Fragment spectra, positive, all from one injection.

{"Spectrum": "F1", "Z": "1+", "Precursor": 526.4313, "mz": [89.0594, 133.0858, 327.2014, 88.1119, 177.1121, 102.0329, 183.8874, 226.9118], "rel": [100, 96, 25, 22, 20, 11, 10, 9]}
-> The ion is C27H60NO8+. (p = 0.99). It comes off at 1158 s. Energy setting: 30.
Peak assignments: 327.2014 C14H31O8+ loss of C13H29N

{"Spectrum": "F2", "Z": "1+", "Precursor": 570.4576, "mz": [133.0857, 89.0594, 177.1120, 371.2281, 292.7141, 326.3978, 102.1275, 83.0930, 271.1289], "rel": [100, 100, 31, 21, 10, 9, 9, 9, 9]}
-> Likely formula C29H60O9 ([M+NH4]+, ion C29H64NO9+). (p = 0.94). It comes off at 1158 s. Energy setting: 30.
Candidates for C29H60O9 [M+NH4]+, with the chance of each: CCCCCCCCCCCC(C)OCCOCCOCCOCCOCCOCCOCCOCCO, p=0.26; CCCCCCCCCCCCCOCCOCCOCCOCCOCCOCCOCCOCCO, p=0.14; CCCCCCCCCCC(CC)OCCOCCOCCOCCOCCOCCOCCOCCO (in silico), p=0.04; CCCCCCC(CCCCCC)OCCOCCOCCOCCOCCOCCOCCOCCO (in silico), p=0.03; something else, p=0.53
Peak assignments: 177.1120 C8H17O4+; 133.0857 C6H13O3+; 89.0594 C4H9O2+

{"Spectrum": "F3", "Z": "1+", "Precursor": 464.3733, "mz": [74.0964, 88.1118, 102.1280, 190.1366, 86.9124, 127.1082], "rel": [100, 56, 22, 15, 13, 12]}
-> The ion is C28H50NO4+. (p = 0.98). It comes off at 1158 s. Energy setting: 30.
Peak assignments: 102.1280 C6H16N+; 88.1118 C5H14N+; 74.0964 C4H12N+

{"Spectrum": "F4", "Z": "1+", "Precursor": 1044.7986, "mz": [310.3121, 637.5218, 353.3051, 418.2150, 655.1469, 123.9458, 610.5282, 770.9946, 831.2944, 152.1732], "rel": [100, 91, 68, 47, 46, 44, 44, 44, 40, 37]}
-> Unassigned. It comes off at 1159 s. Energy setting: 30.

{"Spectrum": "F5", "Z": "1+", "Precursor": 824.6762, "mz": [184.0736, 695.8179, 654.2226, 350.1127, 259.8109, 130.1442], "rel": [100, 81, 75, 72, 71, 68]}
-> Unassigned. It comes off at 1159 s. Energy setting: 30.

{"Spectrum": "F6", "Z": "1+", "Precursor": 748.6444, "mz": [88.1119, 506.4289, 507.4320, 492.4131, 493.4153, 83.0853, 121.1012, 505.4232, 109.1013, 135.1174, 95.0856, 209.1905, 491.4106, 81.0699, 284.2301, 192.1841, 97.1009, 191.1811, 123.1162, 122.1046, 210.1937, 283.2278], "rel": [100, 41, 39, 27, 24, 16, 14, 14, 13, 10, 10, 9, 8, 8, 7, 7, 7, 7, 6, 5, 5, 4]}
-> The ion is C46H86NO6+. (p = 0.99). It comes off at 1159 s. Energy setting: 30.
Peak assignments: 505.4232 C32H57O4+; 209.1905 C14H25O+; 135.1174 C10H15+; 123.1162 C9H15+; 121.1012 C9H13+; 109.1013 C8H13+; 97.1009 C7H13+; 95.0856 C7H11+; 83.0853 C6H11+; 81.0699 C6H9+

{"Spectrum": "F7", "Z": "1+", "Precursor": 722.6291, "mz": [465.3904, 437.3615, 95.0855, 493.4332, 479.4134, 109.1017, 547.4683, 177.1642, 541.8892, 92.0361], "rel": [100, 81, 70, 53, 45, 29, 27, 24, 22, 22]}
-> Lipid: TG 41:2 (C44H80O6, [M+NH4]+). Sum composition; the individual chains are not resolved. It comes off at 1159 s. Energy setting: 30.
Peak assignments: 437.3615 C27H49O4+; 177.1642 C13H21+; 109.1017 C8H13+; 95.0855 C7H11+

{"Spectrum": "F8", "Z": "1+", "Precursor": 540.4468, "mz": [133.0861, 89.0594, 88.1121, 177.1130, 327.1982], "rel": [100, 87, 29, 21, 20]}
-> The ion is C28H62NO8+. Likely class: Organooxygen compounds. (p = 0.98). It comes off at 1160 s. Energy setting: 30.

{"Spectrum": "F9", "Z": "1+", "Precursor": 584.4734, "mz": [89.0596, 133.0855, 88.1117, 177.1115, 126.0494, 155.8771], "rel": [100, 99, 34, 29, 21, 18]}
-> The ion is C30H66NO9+. (p = 0.97). It comes off at 1160 s. Energy setting: 30.
Peak assignments: 177.1115 C8H17O4+; 133.0855 C6H13O3+; 89.0596 C4H9O2+

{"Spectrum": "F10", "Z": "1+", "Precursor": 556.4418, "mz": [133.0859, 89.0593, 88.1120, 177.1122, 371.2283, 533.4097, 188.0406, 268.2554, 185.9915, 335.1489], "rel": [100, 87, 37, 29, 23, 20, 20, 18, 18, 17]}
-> The ion is C28H62NO9+. (p = 0.92). It comes off at 1160 s. Energy setting: 30.
Peak assignments: 188.0406 C3H10NO8+; 177.1122 C8H17O4+; 133.0859 C6H13O3+; 89.0593 C4H9O2+

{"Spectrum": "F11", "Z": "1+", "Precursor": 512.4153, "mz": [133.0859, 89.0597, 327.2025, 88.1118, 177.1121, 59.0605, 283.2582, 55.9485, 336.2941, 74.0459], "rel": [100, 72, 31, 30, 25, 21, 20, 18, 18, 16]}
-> The ion is C26H58NO8+. Likely class: Organooxygen compounds. (p = 0.99). It comes off at 1160 s. Energy setting: 30.
Peak assignments: 177.1121 C8H17O4+; 133.0859 C6H13O3+; 89.0597 C4H9O2+

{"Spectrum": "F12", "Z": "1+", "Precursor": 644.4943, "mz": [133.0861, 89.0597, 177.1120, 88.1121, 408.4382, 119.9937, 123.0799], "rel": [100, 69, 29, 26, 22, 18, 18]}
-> The ion is C32H70NO11+. Likely class: Organooxygen compounds. (p = 0.99). It comes off at 1162 s. Energy setting: 30.
Peak assignments: 177.1120 C8H17O4+; 133.0861 C6H13O3+; 123.0799 C8H11O+; 89.0597 C4H9O2+

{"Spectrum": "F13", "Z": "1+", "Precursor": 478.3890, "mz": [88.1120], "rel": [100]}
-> The ion is C29H52NO4+. (p = 0.97). It comes off at 1162 s. Energy setting: 30.
Peak assignments: 88.1120 C5H14N+

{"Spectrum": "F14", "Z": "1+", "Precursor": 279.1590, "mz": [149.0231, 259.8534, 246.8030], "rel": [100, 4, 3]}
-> The ion is C16H23O4+. (p = 0.98). It comes off at 1162 s. Energy setting: 30.
Candidates for C16H22O4 [M+H]+, with the chance of each: Dibutyl phthalate, CCCCOC(=O)c1ccccc1C(=O)OCCCC, p=0.26; Octyl hydrogen phthalate, CCCCCCCCOC(=O)c1ccccc1C(=O)O, p=0.05; Diisobutyl phthalate, CC(C)COC(=O)c1ccccc1C(=O)OCC(C)C, p=0.05; something else, p=0.64
Peak assignments: 149.0231 C8H5O3+ loss of C8H18O

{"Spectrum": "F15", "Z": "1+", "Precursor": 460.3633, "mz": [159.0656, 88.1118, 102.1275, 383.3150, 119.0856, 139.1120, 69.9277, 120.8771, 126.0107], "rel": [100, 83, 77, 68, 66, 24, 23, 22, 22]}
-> The ion is C25H50NO6+. (p = 0.96). It comes off at 1163 s. Energy setting: 30.
Peak assignments: 383.3150 C23H43O4+ loss of C2H7NO2; 159.0656 C7H11O4+; 139.1120 C9H15O+; 119.0856 C9H11+

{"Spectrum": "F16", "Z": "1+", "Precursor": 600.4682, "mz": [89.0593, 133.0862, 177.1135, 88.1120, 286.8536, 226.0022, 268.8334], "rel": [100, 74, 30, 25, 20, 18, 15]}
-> The ion is C30H66NO10+. (p = 0.99). It comes off at 1163 s. Energy setting: 30.
Peak assignments: 133.0862 C6H13O3+; 89.0593 C4H9O2+

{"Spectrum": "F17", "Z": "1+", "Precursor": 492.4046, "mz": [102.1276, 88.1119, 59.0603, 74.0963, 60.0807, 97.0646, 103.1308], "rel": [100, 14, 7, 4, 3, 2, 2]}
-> Tentative composition C30H54NO4+. (p = 0.65). It comes off at 1164 s. Energy setting: 30.
Peak assignments: 102.1276 C6H16N+; 88.1119 C5H14N+; 74.0963 C4H12N+

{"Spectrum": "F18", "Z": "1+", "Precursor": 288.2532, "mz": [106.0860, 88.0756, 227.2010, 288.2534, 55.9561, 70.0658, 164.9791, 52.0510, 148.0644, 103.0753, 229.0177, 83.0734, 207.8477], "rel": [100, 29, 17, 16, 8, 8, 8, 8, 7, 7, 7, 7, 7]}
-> Lauryl diethanolamide, CCCCCCCCCCCC(=O)N(CCO)CCO or a close isomer (C16H33NO3, [M+H]+). (p = 0.96). It comes off at 1164 s. Energy setting: 30.
Candidates for C16H33NO3 [M+H]+, with the chance of each: Lauryl diethanolamide, CCCCCCCCCCCC(=O)N(CCO)CCO, p=0.15; something else, p=0.85
Peak assignments: 288.2534 precursor; 227.2010 C14H27O2+ loss of C2H7NO; 106.0860 C4H12NO2+ loss of C12H22O; 103.0753 C5H11O2+ loss of C11H23NO; 88.0756 C4H10NO+; 70.0658 C4H8N+

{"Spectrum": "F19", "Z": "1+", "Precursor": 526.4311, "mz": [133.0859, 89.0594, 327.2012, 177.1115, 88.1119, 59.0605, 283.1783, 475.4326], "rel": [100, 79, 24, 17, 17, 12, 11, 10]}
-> Likely formula C27H56O8 ([M+NH4]+, ion C27H60NO8+). (p = 0.97). It comes off at 1164 s. Energy setting: 30.
Candidates for C27H56O8 [M+NH4]+, with the chance of each: CCCCCCCCCCCCCOCCOCCOCCOCCOCCOCCOCCO, p=0.19; CCCCCCCCCCCC(C)OCCOCCOCCOCCOCCOCCOCCO (in silico), p=0.10; something else, p=0.71
Peak assignments: 327.2012 C14H31O8+ loss of C13H29N

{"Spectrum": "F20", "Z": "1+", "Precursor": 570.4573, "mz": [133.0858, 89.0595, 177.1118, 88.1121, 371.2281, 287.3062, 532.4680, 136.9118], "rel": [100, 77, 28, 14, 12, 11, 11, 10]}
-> Likely formula C29H60O9 ([M+NH4]+, ion C29H64NO9+). (p = 0.93). It comes off at 1164 s. Energy setting: 30.
Candidates for C29H60O9 [M+NH4]+, with the chance of each: CCCCCCCCCCCC(C)OCCOCCOCCOCCOCCOCCOCCOCCO, p=0.26; CCCCCCCCCCCCCOCCOCCOCCOCCOCCOCCOCCOCCO, p=0.14; CCCCCCCCCCC(CC)OCCOCCOCCOCCOCCOCCOCCOCCO (in silico), p=0.04; CCCCCCC(CCCCCC)OCCOCCOCCOCCOCCOCCOCCOCCO (in silico), p=0.03; something else, p=0.53
Peak assignments: 177.1118 C8H17O4+; 133.0858 C6H13O3+; 89.0595 C4H9O2+

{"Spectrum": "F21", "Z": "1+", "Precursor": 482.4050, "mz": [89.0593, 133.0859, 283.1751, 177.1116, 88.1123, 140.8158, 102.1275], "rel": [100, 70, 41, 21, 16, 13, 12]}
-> Likely formula C25H52O7 ([M+NH4]+, ion C25H56NO7+). Likely class: Organooxygen compounds. (p = 0.93). It comes off at 1164 s. Energy setting: 30.
Candidates for C25H52O7 [M+NH4]+, with the chance of each: CCCCCCCCCCCCCOCCOCCOCCOCCOCCOCCO, p=0.28; CCCCCCCCCCCC(C)OCCOCCOCCOCCOCCOCCO (in silico), p=0.06; something else, p=0.66
Peak assignments: 283.1751 C12H27O7+ loss of C13H29N

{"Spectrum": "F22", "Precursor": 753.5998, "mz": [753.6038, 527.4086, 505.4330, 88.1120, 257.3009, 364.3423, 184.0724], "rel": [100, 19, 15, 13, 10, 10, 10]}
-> No confident match or formula. It comes off at 1164 s. Energy setting: 30.

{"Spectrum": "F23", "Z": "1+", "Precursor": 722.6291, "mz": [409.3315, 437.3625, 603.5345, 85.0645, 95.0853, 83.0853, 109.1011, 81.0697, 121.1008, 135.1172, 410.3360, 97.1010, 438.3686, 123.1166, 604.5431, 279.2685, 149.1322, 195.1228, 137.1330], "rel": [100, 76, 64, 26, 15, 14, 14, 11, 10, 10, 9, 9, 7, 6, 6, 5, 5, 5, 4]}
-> Tentative composition C44H84NO6+. It comes off at 1165 s. Energy setting: 30.
Peak assignments: 604.5431 C42H70NO+ loss of C2H14O5; 603.5345 C39H71O4+ loss of C5H13NO2; 437.3625 C27H49O4+; 409.3315 C25H45O4+; 279.2685 C19H35O+; 195.1228 C8H19O5+; 149.1322 C11H17+; 137.1330 C10H17+; 135.1172 C10H15+; 123.1166 C9H15+; 121.1008 C9H13+; 109.1011 C8H13+; 97.1010 C7H13+; 95.0853 C7H11+; 85.0645 C5H9O+; 83.0853 C6H11+; 81.0697 C6H9+

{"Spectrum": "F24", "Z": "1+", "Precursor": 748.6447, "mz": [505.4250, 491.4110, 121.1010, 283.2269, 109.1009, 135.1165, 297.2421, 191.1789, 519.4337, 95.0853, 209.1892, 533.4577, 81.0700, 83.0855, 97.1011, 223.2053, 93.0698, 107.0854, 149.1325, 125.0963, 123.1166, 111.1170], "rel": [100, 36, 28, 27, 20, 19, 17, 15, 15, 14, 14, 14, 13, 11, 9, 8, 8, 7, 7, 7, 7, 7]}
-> triacylglycerol; TG 43:3; C46H82O6; [M+NH4]+. It comes off at 1165 s. Energy setting: 30.
Peak assignments: 505.4250 C32H57O4+; 297.2421 C18H33O3+; 283.2269 C17H31O3+; 223.2053 C15H27O+; 209.1892 C14H25O+; 191.1789 C14H23+; 149.1325 C11H17+; 135.1165 C10H15+; 125.0963 C8H13O+; 123.1166 C9H15+; 121.1010 C9H13+; 111.1170 C8H15+; 109.1009 C8H13+; 107.0854 C8H11+; 97.1011 C7H13+; 95.0853 C7H11+; 93.0698 C7H9+; 83.0855 C6H11+; 81.0700 C6H9+

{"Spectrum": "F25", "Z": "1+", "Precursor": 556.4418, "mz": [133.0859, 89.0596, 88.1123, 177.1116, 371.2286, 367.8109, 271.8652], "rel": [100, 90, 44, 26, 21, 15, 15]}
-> The ion is C28H62NO9+. (p = 1.00). It comes off at 1166 s. Energy setting: 30.
Peak assignments: 177.1116 C8H17O4+; 133.0859 C6H13O3+; 89.0596 C4H9O2+

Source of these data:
Species: Caenorhabditis elegans
Mass spectrometer: Thermo Orbitrap ID-X Tribrid
Sample metadata: method: positive mode lipidomics, C18; genotype: osm-8(dr170) mutant; time: day 1 adult; material: whole worms (day 1 adults); medium: NGM plates with OP50, 51 mM NaCl; sample source: C.Elegans tissue
Project: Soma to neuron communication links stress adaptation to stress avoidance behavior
